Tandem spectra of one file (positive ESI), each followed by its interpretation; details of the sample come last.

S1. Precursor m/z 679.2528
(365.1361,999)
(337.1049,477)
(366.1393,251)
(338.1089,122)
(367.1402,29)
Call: No confident match or formula. It comes off at 1.4 min.

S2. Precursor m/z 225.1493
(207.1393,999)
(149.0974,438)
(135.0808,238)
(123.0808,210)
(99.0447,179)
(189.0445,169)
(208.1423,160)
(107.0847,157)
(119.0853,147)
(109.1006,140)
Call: Ion formula C13H21O3+; adduct and structure open. (p = 1.00). It comes off at 3.5 min.
Peak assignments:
- 207.1393 C13H19O2+ loss of H2O
- 149.0974 C10H13O+ loss of C3H8O2
- 135.0808 C9H11O+ loss of C4H10O2
- 123.0808 C8H11O+ loss of C5H10O2
- 119.0853 C9H11+ loss of C4H10O3
- 109.1006 C8H13+ loss of C5H8O3
- 99.0447 C5H7O2+ loss of C8H14O

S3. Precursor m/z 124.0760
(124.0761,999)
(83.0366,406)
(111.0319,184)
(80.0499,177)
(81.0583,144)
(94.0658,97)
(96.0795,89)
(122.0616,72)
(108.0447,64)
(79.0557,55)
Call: Likely formula C7H9NO ([M+H]+, ion C7H10NO+). Likely class: Pyridines and derivatives. (p = 0.98). It comes off at 0.4 min.
Peak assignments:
- 124.0761 C7H10NO+ precursor
- 108.0447 C6H6NO+ loss of CH4
- 94.0658 C6H8N+ loss of CH2O
- 80.0499 C5H6N+ loss of C2H4O

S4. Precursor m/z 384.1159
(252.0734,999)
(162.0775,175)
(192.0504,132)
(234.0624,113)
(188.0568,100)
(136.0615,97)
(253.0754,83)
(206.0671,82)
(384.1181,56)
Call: [M+H]+ of S-N6-succinyladenosine (C14H17N5O8); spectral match. O=C(O)CC(Nc1ncnc2c1ncn2C1OC(CO)C(O)C1O)C(=O)O. Compound class: Nucleosides, nucleotides, and analogues / Purine nucleosides. It comes off at 0.7 min.
Peak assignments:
- 384.1181 C14H18N5O8+ precursor
- 252.0734 C9H10N5O4+ from *n1cnc2c(NC(CC(=O)O)C(=O)O)ncnc21
- 192.0504 C6H10NO6+ loss of C8H8N4O2

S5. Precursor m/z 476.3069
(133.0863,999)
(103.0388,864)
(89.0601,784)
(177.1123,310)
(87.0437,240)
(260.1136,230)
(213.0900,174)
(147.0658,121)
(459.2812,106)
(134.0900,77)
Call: Ion formula C20H46NO11+; adduct and structure open. Likely class: Organooxygen compounds. (p = 0.98). It comes off at 3.1 min.
Peak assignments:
- 459.2812 C20H43O11+ loss of NH3
- 260.1136 C11H18NO6+
- 177.1123 C8H17O4+
- 147.0658 C6H11O4+
- 133.0863 C6H13O3+
- 103.0388 C4H7O3+
- 89.0601 C4H9O2+
- 87.0437 C4H7O2+

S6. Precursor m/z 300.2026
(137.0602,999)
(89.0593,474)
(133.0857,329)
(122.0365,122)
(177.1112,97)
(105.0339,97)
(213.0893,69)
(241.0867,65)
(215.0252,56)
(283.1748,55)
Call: Hexaethylene glycol, OCCOCCOCCOCCOCCOCCO; C12H26O7, [M+NH4]+. No standard was run. Likely class: Organooxygen compounds. (p = 0.94). It comes off at 2.1 min.
Peak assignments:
- 283.1748 C12H27O7+ loss of NH3
- 137.0602 C8H9O2+ loss of C4H21NO5
- 133.0857 C6H13O3+ from *CCOCCOCCO
- 122.0365 C7H6O2+•
- 105.0339 C7H5O+ loss of C5H25NO6
- 89.0593 C4H9O2+ from *CCOCCO
Possible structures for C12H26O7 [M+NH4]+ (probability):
- Hexaethylene glycol, OCCOCCOCCOCCOCCOCCO 94%
- none of these 6%

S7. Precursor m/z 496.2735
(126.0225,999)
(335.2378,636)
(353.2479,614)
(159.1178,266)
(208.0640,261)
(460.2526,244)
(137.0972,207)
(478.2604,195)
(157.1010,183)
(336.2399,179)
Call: Ion formula C26H42NO6S+; adduct and structure open. Likely class: Steroids and steroid derivatives. (p = 1.00). It comes off at 3.8 min.
Peak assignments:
- 478.2604 C26H40NO5S+ loss of H2O
- 460.2526 C26H38NO4S+ loss of 2 H2O
- 353.2479 C24H33O2+ loss of C2H9NO4S
- 335.2378 C24H31O+ loss of C2H11NO5S
- 208.0640 C7H14NO4S+
- 159.1178 C12H15+
- 157.1010 C12H13+
- 137.0972 C9H13O+
- 126.0225 C2H8NO3S+

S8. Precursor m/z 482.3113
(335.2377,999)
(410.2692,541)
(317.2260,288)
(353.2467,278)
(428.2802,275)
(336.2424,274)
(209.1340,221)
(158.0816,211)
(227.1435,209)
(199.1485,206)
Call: Likely formula C26H43NO7 ([M+H]+, ion C26H44NO7+). Likely class: Steroids and steroid derivatives. (p = 0.96). It comes off at 3.9 min.
Peak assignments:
- 428.2802 C26H38NO4+ loss of 3 H2O
- 410.2692 C26H36NO3+ loss of H8O4
- 353.2467 C24H33O2+ loss of C2H11NO5
- 335.2377 C24H31O+ loss of C2H13NO6
- 317.2260 C24H29+ loss of C2H15NO7
- 227.1435 C16H19O+
- 209.1340 C16H17+
- 199.1485 C15H19+
- 158.0816 C7H12NO3+
Possible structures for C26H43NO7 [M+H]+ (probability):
- CC(CCC(=O)NCC(=O)O)C1CCC2C3C(O)CC4C(O)C(O)CCC4(C)C3CC(O)C12C 6%
- CC(CCC(=O)NCC(=O)O)C1CCC2C3C(O)C(O)C4CC(O)CCC4(C)C3CC(O)C12C (in silico) 5%
- CC(CCC(=O)NCC(=O)O)C1CCC2C3C(O)CC4CC(O)CC(O)C4(C)C3CC(O)C12C (in silico) 3%
- none of these 86%

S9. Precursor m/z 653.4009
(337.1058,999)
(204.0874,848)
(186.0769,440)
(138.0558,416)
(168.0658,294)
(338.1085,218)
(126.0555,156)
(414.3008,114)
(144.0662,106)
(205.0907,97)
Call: Likely formula C34H56N2O10 ([M+H]+, ion C34H57N2O10+). Likely class: Steroids and steroid derivatives. (p = 0.91). It comes off at 4.3 min.
Peak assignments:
- 414.3008 C26H40NO3+
- 204.0874 C8H14NO5+
- 186.0769 C8H12NO4+
- 168.0658 C8H10NO3+
- 144.0662 C6H10NO3+
- 138.0558 C7H8NO2+
- 126.0555 C6H8NO2+
Possible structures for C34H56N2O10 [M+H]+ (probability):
- CC(=O)NC1C(OC2CC3CC(O)CCC3(C)C3CCC4(C)C(C(C)CCC(=O)NCC(=O)O)CCC4C23)OC(CO)C(O)C1O 30%
- CC(=O)NC1C(OC2CCC3(C)C(C2)CC(O)C2C3CCC3(C)C(C(C)CCC(=O)NCC(=O)O)CCC23)OC(CO)C(O)C1O 23%
- CC(=O)NC1C(OC2CCC3(C)C(CCC4C3CC(O)C3(C)C(C(C)CCC(=O)NCC(=O)O)CCC43)C2)OC(CO)C(O)C1O 8%
- none of these 39%

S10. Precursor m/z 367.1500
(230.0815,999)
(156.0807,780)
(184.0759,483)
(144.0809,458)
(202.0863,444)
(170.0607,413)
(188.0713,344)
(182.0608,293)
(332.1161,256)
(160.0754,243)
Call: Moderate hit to 1-beta-D-Glucopyranosyl-L-tryptophan, NC(Cc1cn(C2OC(CO)C(O)C(O)C2O)c2ccccc12)C(=O)O; C17H22N2O7 as [M+H]+. The formula is firmer than the structure. Compound class: Nucleoside and nucleotide analogues. It comes off at 0.5 min.
Peak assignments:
- 230.0815 C13H12NO3+ loss of C4H11NO4
- 202.0863 C12H12NO2+ loss of C5H11NO5
- 188.0713 C11H10NO2+ loss of C6H13NO5
- 184.0759 C12H10NO+ loss of C5H13NO6
- 182.0608 C12H8NO+ loss of C5H15NO6
- 170.0607 C11H8NO+ loss of C6H15NO6
- 160.0754 C10H10NO+
- 156.0807 C11H10N+
- 144.0809 C10H10N+

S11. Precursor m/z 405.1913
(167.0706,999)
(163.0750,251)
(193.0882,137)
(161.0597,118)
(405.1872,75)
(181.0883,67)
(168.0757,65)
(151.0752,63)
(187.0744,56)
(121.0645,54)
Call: Ion formula C22H29O7+; adduct and structure open. (p = 1.00). It comes off at 3.5 min.
Peak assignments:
- 405.1872 C22H29O7+ precursor
- 167.0706 C9H11O3+
- 163.0750 C10H11O2+
- 161.0597 C10H9O2+
- 151.0752 C9H11O2+
- 121.0645 C8H9O+

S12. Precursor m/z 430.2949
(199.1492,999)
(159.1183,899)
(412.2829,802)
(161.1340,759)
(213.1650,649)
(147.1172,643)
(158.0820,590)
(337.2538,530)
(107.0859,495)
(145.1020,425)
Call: Ion formula C26H40NO4+; adduct and structure open. Likely class: Steroids and steroid derivatives. (p = 1.00). It comes off at 4.1 min.
Peak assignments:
- 337.2538 C24H33O+ loss of C2H7NO3
- 213.1650 C16H21+
- 199.1492 C15H19+
- 159.1183 C12H15+
- 158.0820 C7H12NO3+
- 147.1172 C11H15+
- 145.1020 C11H13+
- 107.0859 C8H11+

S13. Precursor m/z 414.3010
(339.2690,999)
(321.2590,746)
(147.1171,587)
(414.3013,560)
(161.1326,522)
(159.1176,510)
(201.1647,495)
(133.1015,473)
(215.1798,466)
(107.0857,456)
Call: Glycoursodeoxycholic acid, C26H43NO5, [M+H-2H2O]+, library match (level 2). SMILES C(=O)(O)CNC(=O)CCC(C)C1CCC2C3C(O)CC4CC(O)CCC4(C)C3CCC12C The spectrum does not separate it from glycodeoxycholic acid (CC(CCC(=O)NCC(=O)O)C1CCC2C3CCC4CC(O)CCC4(C)C3CC(O)C12C). (Lipids and lipid-like molecules > Steroids and steroid derivatives). It comes off at 4.2 min.
Peak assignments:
- 414.3013 C26H40NO3+ precursor
- 339.2690 C24H35O+ loss of C2H5NO2
- 321.2590 C24H33+ loss of C2H7NO3
- 215.1798 C16H23+ loss of C10H17NO3
- 201.1647 C15H21+
- 161.1326 C12H17+
- 159.1176 C12H15+
- 147.1171 C11H15+
- 133.1015 C10H13+
- 107.0857 C8H11+

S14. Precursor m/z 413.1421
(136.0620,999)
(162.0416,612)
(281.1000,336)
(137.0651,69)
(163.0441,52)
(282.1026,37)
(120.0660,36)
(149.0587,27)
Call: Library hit: N6-Threonylcarbamoyladenosine; C15H20N6O8; [M+H]+; c1nc2c(NC(=O)NC(C(=O)O)C(C)O)ncnc2n1C1OC(CO)C(O)C1O. (Nucleosides, nucleotides, and analogues > Purine nucleosides). It comes off at 2.2 min.
Peak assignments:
- 281.1000 C10H13N6O4+ from *n1cnc2c(NC(=O)NC(C(=O)O)C(C)O)ncnc21
- 162.0416 C6H4N5O+
- 136.0620 C5H6N5+ protonated adenine
- 120.0660 C4H10NO3+ from *NC(C(=O)O)C(C)O

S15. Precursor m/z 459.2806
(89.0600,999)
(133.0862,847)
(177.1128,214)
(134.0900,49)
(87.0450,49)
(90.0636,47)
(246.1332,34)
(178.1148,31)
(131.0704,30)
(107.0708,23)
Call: Ion formula C20H43O11+; adduct and structure open. Likely class: Organooxygen compounds. (p = 0.99). It comes off at 3.1 min.
Peak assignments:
- 177.1128 C8H17O4+
- 133.0862 C6H13O3+
- 89.0600 C4H9O2+
- 87.0450 C4H7O2+

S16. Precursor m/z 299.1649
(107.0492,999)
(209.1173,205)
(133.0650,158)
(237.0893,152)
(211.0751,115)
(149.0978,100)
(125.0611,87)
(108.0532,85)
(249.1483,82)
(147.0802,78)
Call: Ion formula C19H23O3+; adduct and structure open. (p = 1.00). It comes off at 3.6 min.
Peak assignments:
- 249.1483 C15H21O3+ loss of C4H2
- 211.0751 C14H11O2+ loss of C5H12O
- 209.1173 C12H17O3+ loss of C7H6
- 147.0802 C10H11O+ loss of C9H12O2
- 133.0650 C9H9O+ loss of C10H14O2
- 107.0492 C7H7O+ loss of C12H16O2

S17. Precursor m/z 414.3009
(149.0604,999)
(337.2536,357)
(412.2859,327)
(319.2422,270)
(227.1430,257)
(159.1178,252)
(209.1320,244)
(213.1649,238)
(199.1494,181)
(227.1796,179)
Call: Ion formula C26H40NO3+; adduct and structure open. Likely class: Steroids and steroid derivatives. May be an in-source fragment. (p = 1.00). It comes off at 4.8 min.
Peak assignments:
- 337.2536 C24H33O+ loss of C2H7NO2
- 319.2422 C24H31+ loss of C2H9NO3
- 227.1796 C17H23+ loss of C9H17NO3
- 227.1430 C16H19O+ loss of C10H21NO2
- 213.1649 C16H21+
- 209.1320 C16H17+
- 199.1494 C15H19+
- 159.1178 C12H15+
- 149.0604 C9H9O2+

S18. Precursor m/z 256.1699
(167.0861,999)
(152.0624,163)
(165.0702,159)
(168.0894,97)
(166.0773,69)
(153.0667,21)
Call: Ion formula C17H22NO+; adduct and structure open. Likely class: Benzene and substituted derivatives. (p = 1.00). It comes off at 4.1 min.
Peak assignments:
- 167.0861 C13H11+ loss of C4H11NO
- 152.0624 C12H8+•

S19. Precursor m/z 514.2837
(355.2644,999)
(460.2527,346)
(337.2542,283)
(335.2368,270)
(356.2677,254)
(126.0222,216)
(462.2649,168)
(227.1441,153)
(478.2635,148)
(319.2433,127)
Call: Likely formula C26H43NO7S ([M+H]+, ion C26H44NO7S+). Likely class: Steroids and steroid derivatives. (p = 0.75). It comes off at 4.3 min.
Peak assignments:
- 478.2635 C26H40NO5S+ loss of 2 H2O
- 460.2527 C26H38NO4S+ loss of 3 H2O
- 355.2644 C24H35O2+ loss of C2H9NO5S
- 337.2542 C24H33O+ loss of C2H11NO6S
- 335.2368 C24H31O+ loss of C2H13NO6S
- 319.2433 C24H31+ loss of C2H13NO7S
- 227.1441 C16H19O+
- 126.0222 C2H8NO3S+
Possible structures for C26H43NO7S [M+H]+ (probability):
- 7-oxo-taurodeoxycholate, CC(CCC(=O)NCCS(=O)(=O)O)C1CCC2C3C(=O)CC4CC(O)CCC4(C)C3CC(O)C12C 9%
- CC(CCC(=O)NCCS(=O)(=O)O)C1CCC23C4C(CC(O)C12C)C1(C)CCC(O)CC1CC43O 3%
- none of these 88%

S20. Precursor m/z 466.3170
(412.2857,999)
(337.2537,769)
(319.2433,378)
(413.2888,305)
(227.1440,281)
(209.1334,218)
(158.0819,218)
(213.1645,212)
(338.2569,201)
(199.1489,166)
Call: [M+H]+ of glycocholic acid (C26H43NO6); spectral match. CC(CCC(=O)NCC(=O)O)C1CCC2C3C(O)CC4CC(O)CCC4(C)C3CC(O)C12C Alternative with the same formula: glycohyocholic acid (CC(CCC(=O)NCC(=O)O)C1CCC2C3C(O)C(O)C4CC(O)CCC4(C)C3CCC12C). Belongs to Steroids and steroid derivatives. It comes off at 4.8 min.
Peak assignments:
- 412.2857 C26H38NO3+ loss of 3 H2O
- 337.2537 C24H33O+ loss of C2H11NO5
- 319.2433 C24H31+ loss of C2H13NO6
- 227.1440 C16H19O+
- 213.1645 C16H21+
- 209.1334 C16H17+
- 199.1489 C15H19+
- 158.0819 C7H12NO3+

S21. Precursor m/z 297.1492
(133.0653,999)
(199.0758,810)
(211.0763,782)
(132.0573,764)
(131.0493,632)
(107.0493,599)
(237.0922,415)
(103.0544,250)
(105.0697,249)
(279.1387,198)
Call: Ion formula C19H21O3+; adduct and structure open. (p = 1.00). It comes off at 3.8 min.
Peak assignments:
- 279.1387 C19H19O2+ loss of H2O
- 237.0922 C16H13O2+ loss of C3H8O
- 211.0763 C14H11O2+ loss of C5H10O
- 199.0758 C13H11O2+ loss of C6H10O
- 133.0653 C9H9O+ loss of C10H12O2
- 132.0573 C9H8O+•
- 131.0493 C9H7O+ loss of C10H14O2
- 107.0493 C7H7O+ loss of C12H14O2
- 105.0697 C8H9+ loss of C11H12O3
- 103.0544 C8H7+ loss of C11H14O3

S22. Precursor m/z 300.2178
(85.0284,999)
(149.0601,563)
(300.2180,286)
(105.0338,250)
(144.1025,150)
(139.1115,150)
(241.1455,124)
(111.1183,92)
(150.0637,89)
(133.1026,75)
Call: acylcarnitine; CAR 9:1; C16H29NO4; [M+H]+. The chain is known only by its carbons and double bonds. It comes off at 4.1 min.
Peak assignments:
- 300.2180 C16H30NO4+ precursor
- 241.1455 C13H21O4+ loss of C3H9N
- 149.0601 C9H9O2+ loss of C7H21NO2
- 144.1025 C7H14NO2+ loss of C9H16O2
- 139.1115 C9H15O+ loss of C7H15NO3
- 105.0338 C7H5O+ loss of C9H25NO3
- 85.0284 C4H5O2+

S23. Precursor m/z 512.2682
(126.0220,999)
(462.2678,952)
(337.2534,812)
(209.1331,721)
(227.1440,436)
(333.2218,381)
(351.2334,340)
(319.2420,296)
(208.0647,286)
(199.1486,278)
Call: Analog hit: Taurocholic acid | CC(CCC(=O)NCCS(=O)(=O)O)C1CCC2C3C(O)CC4CC(O)CCC4(C)C3CC(O)C12C | [M+H-2H2O]+ | delta +31.9898 | +O2. 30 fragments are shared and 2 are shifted. Ion formula C26H42NO7S+. The link is tentative. It comes off at 4.0 min.
Peak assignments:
- 351.2334 C24H31O2+ loss of C2H11NO5S
- 337.2534 C24H33O+ loss of C2H9NO6S
- 319.2420 C24H31+ loss of C2H11NO7S
- 227.1440 C16H19O+
- 209.1331 C16H17+
- 208.0647 C7H14NO4S+
- 199.1486 C15H19+
- 126.0220 C2H8NO3S+

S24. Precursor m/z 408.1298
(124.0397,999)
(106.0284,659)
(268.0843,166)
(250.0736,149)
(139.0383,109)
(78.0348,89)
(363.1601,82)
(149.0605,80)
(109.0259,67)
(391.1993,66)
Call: Likely formula C19H21NO9 ([M+H]+, ion C19H22NO9+). Likely class: Organooxygen compounds. (p = 0.95). It comes off at 2.8 min.
Peak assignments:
- 149.0605 C9H9O2+
- 139.0383 C7H7O3+
- 124.0397 C6H6NO2+
- 106.0284 C6H4NO+
- 78.0348 C5H4N+

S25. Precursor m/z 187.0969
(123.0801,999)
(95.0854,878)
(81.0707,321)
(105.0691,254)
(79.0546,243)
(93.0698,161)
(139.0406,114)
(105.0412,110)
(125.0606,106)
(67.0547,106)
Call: Likely formula C9H14O4 ([M+H]+, ion C9H15O4+). (p = 0.98). It comes off at 2.3 min.
Peak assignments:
- 125.0606 C7H9O2+ loss of C2H6O2
- 123.0801 C8H11O+ loss of CH2O2 + H2O
- 105.0691 C8H9+ loss of CH6O4
- 95.0854 C7H11+ loss of C2H4O4
- 93.0698 C7H9+ loss of C2H6O4
- 81.0707 C6H9+ loss of C3H6O4
- 79.0546 C6H7+ loss of C3H8O4
- 67.0547 C5H7+ loss of C4H8O4

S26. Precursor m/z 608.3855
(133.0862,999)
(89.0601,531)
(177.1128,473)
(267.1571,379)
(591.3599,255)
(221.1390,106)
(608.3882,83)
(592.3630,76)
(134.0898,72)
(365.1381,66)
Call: Tentative: HO-PEG13-OH (C26H54O14, [M+NH4]+), OCCOCCOCCOCCOCCOCCOCCOCCOCCOCCOCCOCCOCCO, or a close isomer. It comes off at 3.4 min.
Peak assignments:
- 608.3882 C26H58NO14+ precursor
- 221.1390 C10H21O5+
- 177.1128 C8H17O4+
- 133.0862 C6H13O3+
- 89.0601 C4H9O2+

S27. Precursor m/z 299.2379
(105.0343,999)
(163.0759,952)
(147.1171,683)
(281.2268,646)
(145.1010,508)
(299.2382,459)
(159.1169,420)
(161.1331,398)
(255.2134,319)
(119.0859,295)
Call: Ion formula C21H31O+; adduct and structure open. Likely class: Steroids and steroid derivatives. (p = 1.00). It comes off at 4.6 min.
Peak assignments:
- 299.2382 C21H31O+ precursor
- 281.2268 C21H29+ loss of H2O
- 161.1331 C12H17+ loss of C9H14O
- 159.1169 C12H15+ loss of C9H16O
- 147.1171 C11H15+ loss of C10H16O
- 145.1010 C11H13+ loss of C10H18O
- 119.0859 C9H11+ loss of C12H20O
- 105.0343 C7H5O+ loss of C14H26
Possible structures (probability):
- 5beta-pregnan-3,20-dione, CC(=O)C1CCC2C3CCC4CC(=O)CCC4(C)C3CCC12C as [M+H-H2O]+ 39%
- CC(=O)C1(O)CCC2C3CCC4CC(O)CCC4(C)C3CCC21C as [M+H-2H2O]+ 5%
- CC(=O)C1(O)CCC2C3CCC4CC=CCC4(C)C3CCC21C as [M+H-H2O]+ (in silico) 4%
- none of these 52%

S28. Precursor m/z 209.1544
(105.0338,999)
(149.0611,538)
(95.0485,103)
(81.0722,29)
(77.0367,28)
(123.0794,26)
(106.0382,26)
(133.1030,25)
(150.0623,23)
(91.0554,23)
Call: Ion formula C13H21O2+; adduct and structure open. (p = 0.99). It comes off at 4.7 min.
Peak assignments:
- 105.0338 C7H5O+ loss of C6H16O
- 95.0485 C6H7O+ loss of C7H14O

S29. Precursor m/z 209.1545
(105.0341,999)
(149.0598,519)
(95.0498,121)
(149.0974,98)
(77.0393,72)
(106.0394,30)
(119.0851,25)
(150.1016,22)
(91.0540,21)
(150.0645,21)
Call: Ion formula C13H21O2+; adduct and structure open. (p = 0.99). It comes off at 4.1 min.
Peak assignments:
- 149.0974 C10H13O+ loss of C3H8O
- 105.0341 C7H5O+ loss of C6H16O
- 95.0498 C6H7O+ loss of C7H14O
- 77.0393 C6H5+ loss of C7H16O2

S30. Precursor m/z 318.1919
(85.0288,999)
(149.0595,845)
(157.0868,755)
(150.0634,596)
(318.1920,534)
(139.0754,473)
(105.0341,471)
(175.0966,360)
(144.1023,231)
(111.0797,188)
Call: Fragments are those of a acylcarnitine. Mass fits CAR 8:1;O2, C15H27NO6, as [M+H]+. The places of the oxygens and of any double bond are not determined. It comes off at 2.6 min.
Peak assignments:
- 318.1920 C15H28NO6+ precursor
- 175.0966 C8H15O4+ loss of C7H13NO2
- 157.0868 C8H13O3+ loss of C7H15NO3
- 149.0595 C9H9O2+ loss of C6H19NO4
- 144.1023 C7H14NO2+ loss of C8H14O4
- 139.0754 C8H11O2+ loss of C7H17NO4
- 111.0797 C7H11O+
- 105.0341 C7H5O+
- 85.0288 C4H5O2+

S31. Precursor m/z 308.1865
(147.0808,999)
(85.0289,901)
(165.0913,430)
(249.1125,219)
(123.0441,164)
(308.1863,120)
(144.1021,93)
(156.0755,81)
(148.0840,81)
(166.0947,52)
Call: Ion formula C17H26NO4+; adduct and structure open. (p = 1.00). It comes off at 4.0 min.
Peak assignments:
- 308.1863 C17H26NO4+ precursor
- 249.1125 C14H17O4+ loss of C3H9N
- 165.0913 C10H13O2+ loss of C7H13NO2
- 147.0808 C10H11O+ loss of C7H15NO3
- 144.1021 C7H14NO2+ loss of C10H12O2
- 123.0441 C7H7O2+ loss of C10H19NO2
- 85.0289 C4H5O2+

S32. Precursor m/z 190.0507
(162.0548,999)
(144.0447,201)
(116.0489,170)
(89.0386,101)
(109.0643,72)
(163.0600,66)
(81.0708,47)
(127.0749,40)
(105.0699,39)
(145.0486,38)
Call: [M+H]+, C10H7NO3, O=C(O)c1cc(=O)c2ccccc2[nH]1, Kynurenic acid [level 2] The spectrum does not separate it from 1-oxo-1,2-dihydroisoquinoline-3-carboxylic acid (O=C(O)c1cc2ccccc2c(=O)[nH]1). Class: Organoheterocyclic compounds > Quinolines and derivatives. It comes off at 1.3 min.
Peak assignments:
- 162.0548 C9H8NO2+ loss of CO
- 144.0447 C9H6NO+ loss of CH2O2
- 116.0489 C8H6N+ loss of C2H2O3
- 89.0386 C7H5+ loss of C3H3NO3

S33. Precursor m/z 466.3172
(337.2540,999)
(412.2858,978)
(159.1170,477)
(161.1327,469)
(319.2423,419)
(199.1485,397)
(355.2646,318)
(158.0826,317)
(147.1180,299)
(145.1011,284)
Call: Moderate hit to glycohyocholic acid, CC(CCC(=O)NCC(=O)O)C1CCC2C3C(O)C(O)C4CC(O)CCC4(C)C3CCC12C; C26H43NO6 as [M+H]+. The formula is firmer than the structure. Class: Lipids and lipid-like molecules / Steroids and steroid derivatives. It comes off at 3.8 min.
Peak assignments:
- 412.2858 C26H38NO3+ loss of 3 H2O
- 355.2646 C24H35O2+ loss of C2H9NO4
- 337.2540 C24H33O+ loss of C2H11NO5
- 319.2423 C24H31+ loss of C2H13NO6
- 199.1485 C15H19+
- 161.1327 C12H17+
- 159.1170 C12H15+
- 158.0826 C7H12NO3+
- 147.1180 C11H15+
- 145.1011 C11H13+

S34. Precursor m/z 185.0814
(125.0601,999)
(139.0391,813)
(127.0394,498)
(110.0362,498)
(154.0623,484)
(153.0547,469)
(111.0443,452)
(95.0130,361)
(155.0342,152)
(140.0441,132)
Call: Ion formula C9H13O4+; adduct and structure open. Likely class: Phenols. (p = 1.00). It comes off at 2.5 min.
Peak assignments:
- 155.0342 C7H7O4+ loss of C2H6
- 154.0623 C8H10O3+•
- 153.0547 C8H9O3+ loss of CH4O
- 139.0391 C7H7O3+ loss of C2H6O
- 127.0394 C6H7O3+ loss of C3H6O
- 125.0601 C7H9O2+ loss of C2H4O2
- 111.0443 C6H7O2+ loss of C3H6O2
- 110.0362 C6H6O2+•
- 95.0130 C5H3O2+ loss of C4H10O2

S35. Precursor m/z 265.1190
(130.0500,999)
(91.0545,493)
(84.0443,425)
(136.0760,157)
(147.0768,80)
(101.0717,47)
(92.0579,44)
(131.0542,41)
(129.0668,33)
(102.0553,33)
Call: [M+H]+ of Phenylacetylglutamine (C13H16N2O4); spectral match. NC(=O)CCC(NC(=O)Cc1ccccc1)C(=O)O A positional isomer or stereoisomer could give the same spectrum. (Organic acids and derivatives / Carboxylic acids and derivatives). It comes off at 1.9 min.
Peak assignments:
- 147.0768 C5H11N2O3+ from *NC(CCC(N)=O)C(=O)O
- 136.0760 C8H10NO+ from *NC(=O)Cc1ccccc1
- 130.0500 C5H8NO3+ from *C(CCC(N)=O)C(=O)O
- 129.0668 C5H9N2O2+ loss of C8H8O2
- 102.0553 C4H8NO2+ loss of C9H9NO2
- 101.0717 C4H9N2O+ loss of C9H8O3
- 91.0545 C7H7+ benzyl/tropylium
- 84.0443 C4H6NO+ loss of C9H11NO3

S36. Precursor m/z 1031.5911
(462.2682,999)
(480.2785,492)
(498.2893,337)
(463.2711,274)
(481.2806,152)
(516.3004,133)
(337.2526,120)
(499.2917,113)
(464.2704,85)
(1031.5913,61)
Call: Ion formula C52H91N2O14S2+; adduct and structure open. Likely class: Steroids and steroid derivatives. (p = 1.00). It comes off at 4.4 min.

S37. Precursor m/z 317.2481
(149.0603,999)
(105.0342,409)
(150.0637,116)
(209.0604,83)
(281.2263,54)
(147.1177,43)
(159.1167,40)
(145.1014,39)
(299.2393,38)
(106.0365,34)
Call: Ion formula C21H33O2+; adduct and structure open. (p = 0.97). It comes off at 4.6 min.
Peak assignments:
- 281.2263 C21H29+ loss of 2 H2O
- 149.0603 C9H9O2+ loss of C12H24
- 147.1177 C11H15+ loss of C10H18O2
- 105.0342 C7H5O+

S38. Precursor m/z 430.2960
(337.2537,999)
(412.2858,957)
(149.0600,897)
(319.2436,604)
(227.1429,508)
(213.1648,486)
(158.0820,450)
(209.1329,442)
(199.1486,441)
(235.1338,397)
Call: Ion formula C26H40NO4+; adduct and structure open. Likely class: Steroids and steroid derivatives. (p = 1.00). It comes off at 4.8 min.
Peak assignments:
- 412.2858 C26H38NO3+ loss of H2O
- 337.2537 C24H33O+ loss of C2H7NO3
- 319.2436 C24H31+ loss of C2H9NO4
- 235.1338 C14H19O3+ loss of C12H21NO
- 227.1429 C16H19O+
- 213.1648 C16H21+
- 209.1329 C16H17+
- 199.1486 C15H19+
- 158.0820 C7H12NO3+
- 149.0600 C9H9O2+

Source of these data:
Organism: Homo sapiens
Instrument: maXis
Preparation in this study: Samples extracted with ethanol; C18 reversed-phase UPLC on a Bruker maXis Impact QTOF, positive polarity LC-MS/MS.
Material: feces
Method: C18 RP-UPLC maXis Impact positive mode
Clinical group: healthy late preterm infant
Keywords: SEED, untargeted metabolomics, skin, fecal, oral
